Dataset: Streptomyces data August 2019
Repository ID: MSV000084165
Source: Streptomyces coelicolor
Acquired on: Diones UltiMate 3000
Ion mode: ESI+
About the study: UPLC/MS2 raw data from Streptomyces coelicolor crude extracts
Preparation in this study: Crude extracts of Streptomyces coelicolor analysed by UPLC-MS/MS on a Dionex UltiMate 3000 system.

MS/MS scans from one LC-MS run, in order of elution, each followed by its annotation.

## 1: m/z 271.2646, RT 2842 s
TALL (over 40%): [57.0709 [C4H9+]	271.2632 [precursor]]
MEDIUM (10 to 40%): [69.0708 [C5H9+]	71.0864 [C5H11+]	83.0863 [C6H11+ loss of C11H24O2]	85.1019 [C6H13+ loss of C11H22O2]	95.0862 [C7H11+ loss of C10H24O2]	103.0759 [C5H11O2+ loss of C12H24]	117.0914 [C6H13O2+ loss of C11H22]]
SHORT (up to 10%): [55.0552 [C4H7+]	67.0551 [C5H7+]	71.0495 [C4H7O+]	73.0657 [C4H9O+ loss of C13H26O]	81.0707 [C6H9+ loss of C11H26O2]	83.0500 [C5H7O+ loss of C12H28O]	89.0604	97.0655 [C6H9O+ loss of C11H26O]	97.1017 [C7H13+ loss of C10H22O2]	109.1018 [C8H13+ loss of C9H22O2]	111.0807 [C7H11O+ loss of C10H24O]	115.0756 [C6H11O2+ loss of C11H24]	121.1014 [C9H13+ loss of C8H22O2]	125.0960 [C8H13O+ loss of C9H22O]	131.1072 [C7H15O2+ loss of C10H20]	135.1172 [C10H15+ loss of C7H20O2]	139.1115	149.1330 [C11H17+ loss of C6H18O2]	219.2117 [C16H27+ loss of CH8O2]]
-> Ion C17H35O2+, likely [M+H]+ of C17H34O2; structure open. Class: Fatty Acyls.
Structure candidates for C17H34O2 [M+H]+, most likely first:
- Methyl hexadecanoate, CCCCCCCCCCCCCCCC(=O)OC, p=38%
- something else, p=62%

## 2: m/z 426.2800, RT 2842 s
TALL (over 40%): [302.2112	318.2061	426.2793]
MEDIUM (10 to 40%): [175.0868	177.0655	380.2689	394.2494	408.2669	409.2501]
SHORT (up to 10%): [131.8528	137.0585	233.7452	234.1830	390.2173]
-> No annotation.

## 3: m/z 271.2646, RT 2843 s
TALL (over 40%): [57.0710 [C4H9+]	271.2632 [precursor]]
MEDIUM (10 to 40%): [55.0552 [C4H7+]	69.0708 [C5H9+]	71.0865 [C5H11+]	83.0863 [C6H11+ loss of C11H24O2]	85.1021 [C6H13+ loss of C11H22O2]	95.0861 [C7H11+ loss of C10H24O2]	97.1017 [C7H13+ loss of C10H22O2]	103.0760 [C5H11O2+ loss of C12H24]	117.0914 [C6H13O2+ loss of C11H22]]
SHORT (up to 10%): [59.0502 [C3H7O+]	67.0552 [C5H7+]	73.0657 [C4H9O+ loss of C13H26O]	81.0708 [C6H9+ loss of C11H26O2]	89.0605	93.0706 [C7H9+ loss of C10H26O2]	97.0652 [C6H9O+ loss of C11H26O]	101.0604 [C5H9O2+ loss of C12H26]	107.0862 [C8H11+ loss of C9H24O2]	109.1016 [C8H13+ loss of C9H22O2]	111.0810 [C7H11O+ loss of C10H24O]	111.1177 [C8H15+ loss of C9H20O2]	121.1017 [C9H13+ loss of C8H22O2]	125.0960 [C8H13O+ loss of C9H22O]	131.1069 [C7H15O2+ loss of C10H20]	135.1172 [C10H15+ loss of C7H20O2]	139.1120 [C9H15O+ loss of C8H20O]	145.1233 [C8H17O2+ loss of C9H18]	149.1324 [C11H17+ loss of C6H18O2]]
-> Ion C17H35O2+, likely [M+H]+ of C17H34O2; structure open.
Structure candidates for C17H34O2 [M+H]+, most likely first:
- Methyl hexadecanoate, CCCCCCCCCCCCCCCC(=O)OC, p=38%
- something else, p=62%
